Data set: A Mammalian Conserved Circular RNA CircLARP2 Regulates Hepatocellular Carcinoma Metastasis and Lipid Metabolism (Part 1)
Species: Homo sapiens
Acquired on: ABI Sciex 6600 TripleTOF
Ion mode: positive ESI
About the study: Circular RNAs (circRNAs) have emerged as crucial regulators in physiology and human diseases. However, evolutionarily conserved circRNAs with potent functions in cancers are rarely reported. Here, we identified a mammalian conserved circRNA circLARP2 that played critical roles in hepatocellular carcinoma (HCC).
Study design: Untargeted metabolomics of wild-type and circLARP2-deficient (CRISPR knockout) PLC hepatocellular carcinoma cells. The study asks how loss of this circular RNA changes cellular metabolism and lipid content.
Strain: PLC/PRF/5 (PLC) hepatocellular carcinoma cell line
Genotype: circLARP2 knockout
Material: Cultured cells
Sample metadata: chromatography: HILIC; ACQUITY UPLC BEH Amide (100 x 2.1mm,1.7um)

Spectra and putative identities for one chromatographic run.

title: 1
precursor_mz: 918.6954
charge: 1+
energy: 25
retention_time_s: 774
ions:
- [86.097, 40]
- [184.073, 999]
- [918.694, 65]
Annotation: Ion C54H97NO8P+, likely [M+H]+ of C54H96NO8P; structure open. Confidence 1.00.
Assigned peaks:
- 184.073 C5H15NO4P+
- 918.694 precursor

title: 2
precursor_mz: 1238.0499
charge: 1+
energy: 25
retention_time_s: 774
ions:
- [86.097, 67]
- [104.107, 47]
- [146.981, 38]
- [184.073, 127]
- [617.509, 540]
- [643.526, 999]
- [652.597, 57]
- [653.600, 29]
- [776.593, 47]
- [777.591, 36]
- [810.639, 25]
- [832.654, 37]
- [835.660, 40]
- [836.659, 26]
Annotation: Unknown.

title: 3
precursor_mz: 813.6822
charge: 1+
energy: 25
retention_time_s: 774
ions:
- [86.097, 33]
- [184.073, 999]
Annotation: Ion C47H94N2O6P+, likely [M+H]+ of C47H93N2O6P; structure open. Confidence 0.99.
Assigned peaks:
- 184.073 C5H15NO4P+

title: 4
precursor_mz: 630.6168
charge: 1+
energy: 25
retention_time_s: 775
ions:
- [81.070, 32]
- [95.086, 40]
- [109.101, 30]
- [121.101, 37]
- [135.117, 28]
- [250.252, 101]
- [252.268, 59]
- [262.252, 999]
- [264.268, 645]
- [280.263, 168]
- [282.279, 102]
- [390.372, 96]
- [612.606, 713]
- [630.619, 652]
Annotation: Composition C42H80NO2+; not identified further. Confidence 1.00.
Assigned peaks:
- 250.252 C17H32N+
- 252.268 C17H34N+
- 262.252 C18H32N+
- 264.268 C18H34N+
- 280.263 C18H34NO+
- 282.279 C18H36NO+
- 630.619 precursor

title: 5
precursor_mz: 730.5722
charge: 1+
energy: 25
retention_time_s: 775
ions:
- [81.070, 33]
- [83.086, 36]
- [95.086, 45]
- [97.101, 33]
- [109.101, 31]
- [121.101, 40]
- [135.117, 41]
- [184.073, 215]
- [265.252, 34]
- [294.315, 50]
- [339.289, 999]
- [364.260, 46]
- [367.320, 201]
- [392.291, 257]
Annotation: Composition C41H81NO7P+; not identified further. Class: Glycerophospholipids. Confidence 0.99.
Assigned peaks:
- 95.086 C7H11+
- 135.117 C10H15+
- 184.073 C5H15NO4P+
- 294.315 C20H40N+
- 339.289 C21H39O3+
- 364.260 C18H39NO4P+
- 367.320 C23H43O3+
- 392.291 C20H43NO4P+

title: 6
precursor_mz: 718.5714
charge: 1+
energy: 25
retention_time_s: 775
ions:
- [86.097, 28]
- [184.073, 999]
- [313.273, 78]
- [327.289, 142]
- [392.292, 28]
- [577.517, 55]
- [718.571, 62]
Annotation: ether phosphatidylcholine; PC O-32:1; C40H80NO7P; [M+H]+.
Assigned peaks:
- 184.073 C5H15NO4P+
- 313.273 C19H37O3+
- 327.289 C20H39O3+
- 718.571 precursor

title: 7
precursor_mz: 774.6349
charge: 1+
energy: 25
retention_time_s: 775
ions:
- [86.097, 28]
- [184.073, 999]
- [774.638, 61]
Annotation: ether phosphatidylcholine; PC O-36:1; C44H88NO7P; [M+H]+. Only the total of carbons and double bonds is known.
Assigned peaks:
- 184.073 C5H15NO4P+
- 774.638 precursor

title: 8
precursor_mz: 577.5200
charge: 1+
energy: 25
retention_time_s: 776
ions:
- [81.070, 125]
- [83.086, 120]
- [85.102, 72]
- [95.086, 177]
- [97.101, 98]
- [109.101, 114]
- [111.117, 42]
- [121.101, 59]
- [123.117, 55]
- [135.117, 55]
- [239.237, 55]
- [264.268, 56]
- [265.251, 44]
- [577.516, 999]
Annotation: Composition C37H69O4+; not identified further. Class: Glycerolipids. Confidence 1.00.
Assigned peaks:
- 81.070 C6H9+
- 83.086 C6H11+
- 85.102 C6H13+
- 95.086 C7H11+
- 97.101 C7H13+
- 109.101 C8H13+
- 111.117 C8H15+
- 121.101 C9H13+
- 123.117 C9H15+
- 135.117 C10H15+
- 239.237 C16H31O+
- 577.516 precursor

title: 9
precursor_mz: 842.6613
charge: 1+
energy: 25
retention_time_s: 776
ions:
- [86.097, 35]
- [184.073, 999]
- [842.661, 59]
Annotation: Ion C48H93NO8P+, likely [M+H]+ of C48H92NO8P; structure open. Confidence 1.00.
Assigned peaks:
- 184.073 C5H15NO4P+
- 842.661 precursor

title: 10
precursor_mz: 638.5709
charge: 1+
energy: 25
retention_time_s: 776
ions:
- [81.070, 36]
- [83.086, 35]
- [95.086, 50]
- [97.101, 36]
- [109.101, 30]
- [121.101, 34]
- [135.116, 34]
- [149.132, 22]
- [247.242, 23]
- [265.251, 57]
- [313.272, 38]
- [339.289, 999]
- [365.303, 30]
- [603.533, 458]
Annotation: Head-group and chain ions give diacylglycerol: DG 18:1_18:1, C39H72O5, [M+NH4]+.
Assigned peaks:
- 95.086 C7H11+
- 339.289 C21H39O3+
- 603.533 C39H71O4+ (H2O + NH3 lost)

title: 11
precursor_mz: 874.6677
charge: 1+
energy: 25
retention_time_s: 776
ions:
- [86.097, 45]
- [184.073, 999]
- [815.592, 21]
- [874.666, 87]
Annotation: Ion C52H93NO7P+, likely [M+H]+ of C52H92NO7P; structure open. Class: Glycerophospholipids. Confidence 0.98.
Assigned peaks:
- 86.097 C5H12N+
- 184.073 C5H15NO4P+
- 874.666 precursor

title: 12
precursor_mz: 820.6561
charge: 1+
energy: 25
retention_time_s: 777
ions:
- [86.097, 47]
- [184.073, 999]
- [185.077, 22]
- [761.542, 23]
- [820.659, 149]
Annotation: Unassigned.

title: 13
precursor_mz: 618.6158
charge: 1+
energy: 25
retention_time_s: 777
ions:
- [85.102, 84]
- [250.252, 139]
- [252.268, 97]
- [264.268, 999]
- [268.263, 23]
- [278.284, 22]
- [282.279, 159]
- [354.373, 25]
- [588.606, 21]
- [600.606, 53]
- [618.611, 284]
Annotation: Composition C41H80NO2+; not identified further. Class: Sphingolipids. Confidence 1.00.
Assigned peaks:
- 85.102 C6H13+
- 250.252 C17H32N+
- 252.268 C17H34N+
- 264.268 C18H34N+
- 282.279 C18H36NO+

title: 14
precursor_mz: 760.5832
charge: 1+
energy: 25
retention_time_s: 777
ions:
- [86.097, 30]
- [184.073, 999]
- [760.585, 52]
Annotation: Ion C42H83NO8P+, likely [M+H]+ of C42H82NO8P; structure open. Confidence 0.94.
Assigned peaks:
- 184.073 C5H15NO4P+
- 760.585 precursor

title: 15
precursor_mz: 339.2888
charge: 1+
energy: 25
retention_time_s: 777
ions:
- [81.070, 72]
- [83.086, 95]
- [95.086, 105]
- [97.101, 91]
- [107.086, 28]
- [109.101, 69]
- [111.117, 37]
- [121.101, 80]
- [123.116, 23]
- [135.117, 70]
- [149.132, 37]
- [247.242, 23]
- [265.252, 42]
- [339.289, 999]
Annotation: Composition C21H39O3+; not identified further. Class: Glycerolipids. Possibly formed in the source. Confidence 1.00.
Assigned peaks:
- 81.070 C6H9+
- 83.086 C6H11+
- 95.086 C7H11+
- 97.101 C7H13+
- 107.086 C8H11+
- 109.101 C8H13+
- 111.117 C8H15+
- 121.101 C9H13+
- 123.116 C9H15+
- 135.117 C10H15+
- 149.132 C11H17+
- 247.242 C18H31+ (C3H8O3 lost)
- 265.252 C18H33O+ (C3H6O2 lost)
- 339.289 precursor

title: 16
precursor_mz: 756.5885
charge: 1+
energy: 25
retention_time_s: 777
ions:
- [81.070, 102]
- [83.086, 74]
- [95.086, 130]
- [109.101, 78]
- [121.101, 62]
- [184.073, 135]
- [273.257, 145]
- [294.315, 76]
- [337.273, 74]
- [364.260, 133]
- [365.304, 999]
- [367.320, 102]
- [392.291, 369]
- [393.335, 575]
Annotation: Composition C43H83NO7P+; not identified further. Class: Glycerophospholipids. Confidence 1.00.
Assigned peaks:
- 81.070 C6H9+
- 83.086 C6H11+
- 95.086 C7H11+
- 109.101 C8H13+
- 121.101 C9H13+
- 184.073 C5H15NO4P+
- 273.257 C20H33+
- 294.315 C20H40N+
- 337.273 C21H37O3+
- 364.260 C22H36O4+•
- 365.304 C23H41O3+
- 392.291 C20H43NO4P+
- 393.335 C25H45O3+

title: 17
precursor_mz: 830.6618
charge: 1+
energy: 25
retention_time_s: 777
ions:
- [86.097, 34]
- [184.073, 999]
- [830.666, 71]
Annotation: Composition C47H93NO8P+; not identified further. Confidence 1.00.
Assigned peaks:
- 184.073 C5H15NO4P+
- 830.666 precursor

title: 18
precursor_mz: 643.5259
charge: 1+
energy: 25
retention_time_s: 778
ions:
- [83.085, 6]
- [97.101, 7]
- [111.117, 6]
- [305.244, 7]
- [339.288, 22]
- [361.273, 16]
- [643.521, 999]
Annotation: [M+Na]+ of C39H72O5. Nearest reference: DG 18:1_18:1; the fit is partial. (diacylglycerol).
Assigned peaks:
- 83.085 C6H11+
- 97.101 C7H13+
- 111.117 C8H15+
- 339.288 C19H40NaO3+
- 361.273 C23H37O3+
- 643.521 precursor

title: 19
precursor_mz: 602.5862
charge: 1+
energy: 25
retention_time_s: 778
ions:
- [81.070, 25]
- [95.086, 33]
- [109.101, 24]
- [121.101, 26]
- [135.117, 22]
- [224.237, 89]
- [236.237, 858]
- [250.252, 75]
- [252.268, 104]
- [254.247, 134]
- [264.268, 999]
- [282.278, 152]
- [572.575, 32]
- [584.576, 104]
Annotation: Composition C40H76NO2+; not identified further. Class: Sphingolipids. Confidence 0.99.
Assigned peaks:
- 224.237 C15H30N+
- 236.237 C16H30N+
- 250.252 C17H32N+
- 252.268 C17H34N+
- 254.247 C16H32NO+
- 264.268 C18H34N+
- 282.278 C18H36NO+
- 584.576 C40H74NO+ (H2O lost)

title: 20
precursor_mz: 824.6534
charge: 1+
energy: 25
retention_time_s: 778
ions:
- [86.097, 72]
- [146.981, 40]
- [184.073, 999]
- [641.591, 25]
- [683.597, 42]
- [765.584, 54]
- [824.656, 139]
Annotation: Lipid PC O-40:4 (C48H90NO7P, [M+H]+); chains and positions are not fixed. Confidence 0.92.
Assigned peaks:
- 86.097 C5H12N+
- 184.073 C5H15NO4P+
- 683.597 C45H79O4+
- 824.656 precursor

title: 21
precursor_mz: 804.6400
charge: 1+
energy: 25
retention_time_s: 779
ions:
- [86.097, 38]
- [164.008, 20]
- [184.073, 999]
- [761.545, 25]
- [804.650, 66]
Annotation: No annotation.

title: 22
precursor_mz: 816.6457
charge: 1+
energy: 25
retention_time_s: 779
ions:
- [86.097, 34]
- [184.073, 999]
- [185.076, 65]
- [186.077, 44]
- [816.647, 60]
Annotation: Level 3: PC 38:1 | C46H90NO8P | [M+H]+.
Assigned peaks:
- 184.073 C5H15NO4P+
- 816.647 precursor

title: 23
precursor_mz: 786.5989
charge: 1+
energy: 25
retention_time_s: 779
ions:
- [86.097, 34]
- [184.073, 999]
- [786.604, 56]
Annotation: Composition C44H85NO8P+; not identified further. Class: Glycerophospholipids. Confidence 1.00.
Assigned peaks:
- 184.073 C5H15NO4P+
- 786.604 precursor

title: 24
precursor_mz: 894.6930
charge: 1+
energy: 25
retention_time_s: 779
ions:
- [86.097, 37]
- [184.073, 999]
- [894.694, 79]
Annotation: Lipid: PC 44:4 (C52H96NO8P, [M+H]+).
Assigned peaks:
- 184.073 C5H15NO4P+
- 894.694 precursor

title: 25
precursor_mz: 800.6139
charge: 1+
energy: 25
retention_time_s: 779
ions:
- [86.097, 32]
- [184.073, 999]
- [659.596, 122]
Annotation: Composition C45H87NO8P+; not identified further. Class: Glycerophospholipids. Confidence 0.98.
Assigned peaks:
- 184.073 C5H15NO4P+
- 659.596 C43H79O4+

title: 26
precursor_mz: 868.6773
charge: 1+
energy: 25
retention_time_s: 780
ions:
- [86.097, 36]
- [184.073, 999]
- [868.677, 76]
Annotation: Lipid PC 42:3 (C50H94NO8P, [M+H]+); chains and positions are not fixed. Confidence 0.93.
Assigned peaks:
- 184.073 C5H15NO4P+
- 868.677 precursor

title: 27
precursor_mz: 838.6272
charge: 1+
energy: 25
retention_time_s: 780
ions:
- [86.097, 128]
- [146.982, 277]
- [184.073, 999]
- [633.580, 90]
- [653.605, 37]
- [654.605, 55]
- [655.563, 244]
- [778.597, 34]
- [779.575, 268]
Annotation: Composition C46H90NNaO8P+; not identified further. Class: Glycerophospholipids. This ion alone may not settle the call. Confidence 0.98.
Assigned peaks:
- 86.097 C5H12N+
- 146.982 C2H5NaO4P+
- 654.605 C40H80NO5+
- 655.563 C41H76NaO4+

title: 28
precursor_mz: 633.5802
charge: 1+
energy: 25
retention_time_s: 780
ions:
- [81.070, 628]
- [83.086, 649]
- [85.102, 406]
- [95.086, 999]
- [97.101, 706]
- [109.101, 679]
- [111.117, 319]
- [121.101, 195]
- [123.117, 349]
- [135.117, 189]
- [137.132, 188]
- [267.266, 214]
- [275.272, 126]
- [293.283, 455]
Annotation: Composition C41H77O4+; not identified further. Class: Glycerolipids. Confidence 0.94.
Assigned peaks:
- 81.070 C6H9+
- 83.086 C6H11+
- 85.102 C6H13+
- 95.086 C7H11+
- 97.101 C7H13+
- 109.101 C8H13+
- 111.117 C8H15+
- 121.101 C9H13+
- 123.117 C9H15+
- 135.117 C10H15+
- 137.132 C10H17+
- 293.283 C20H37O+

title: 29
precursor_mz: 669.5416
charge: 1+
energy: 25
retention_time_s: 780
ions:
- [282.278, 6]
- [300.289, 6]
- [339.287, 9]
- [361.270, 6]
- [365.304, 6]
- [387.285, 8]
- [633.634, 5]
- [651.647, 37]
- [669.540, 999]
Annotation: No annotation.

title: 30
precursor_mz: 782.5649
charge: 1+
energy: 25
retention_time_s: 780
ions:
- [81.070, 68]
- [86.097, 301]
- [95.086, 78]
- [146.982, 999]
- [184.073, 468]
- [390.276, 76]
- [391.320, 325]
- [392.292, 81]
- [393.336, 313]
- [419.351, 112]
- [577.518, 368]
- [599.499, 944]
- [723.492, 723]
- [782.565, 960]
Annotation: Lipid PC 34:1 (C42H82NO8P, [M+Na]+); chains and positions are not fixed. Confidence 0.93.
Assigned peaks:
- 81.070 C6H9+
- 86.097 C5H12N+
- 95.086 C7H11+
- 146.982 C2H5NaO4P+
- 393.336 C25H45O3+
- 419.351 C27H47O3+
- 723.492 C39H73NaO8P+ (C3H9N lost)
- 782.565 precursor

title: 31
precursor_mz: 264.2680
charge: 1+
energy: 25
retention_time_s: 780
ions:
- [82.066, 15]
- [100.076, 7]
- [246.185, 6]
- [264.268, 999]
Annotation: Composition C18H34N+; not identified further. Possibly formed in the source. Confidence 0.95.
Assigned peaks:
- 82.066 C5H8N+
- 264.268 precursor

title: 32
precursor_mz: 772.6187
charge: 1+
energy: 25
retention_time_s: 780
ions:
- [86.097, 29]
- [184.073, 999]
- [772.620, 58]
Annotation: ether phosphatidylcholine; PC O-36:2; C44H86NO7P; [M+H]+.
Assigned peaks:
- 184.073 C5H15NO4P+
- 772.620 precursor

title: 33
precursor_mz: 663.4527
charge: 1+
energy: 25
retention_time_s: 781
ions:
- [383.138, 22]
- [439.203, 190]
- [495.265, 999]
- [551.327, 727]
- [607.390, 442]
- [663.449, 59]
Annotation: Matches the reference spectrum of Tris(2,4-di-tert-butylphenyl)phosphate. Formula C42H63O4P, ion [M+H]+, structure CC(C)(C)c1ccc(OP(=O)(Oc2ccc(C(C)(C)C)cc2C(C)(C)C)Oc2ccc(C(C)(C)C)cc2C(C)(C)C)c(C(C)(C)C)c1. Class: Organic acids and derivatives / Organic phosphoric acids and derivatives.
Assigned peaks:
- 439.203 C26H32O4P+
- 495.265 C30H40O4P+
- 551.327 C34H48O4P+
- 607.390 C38H56O4P+ (C4H8 lost)
- 663.449 precursor
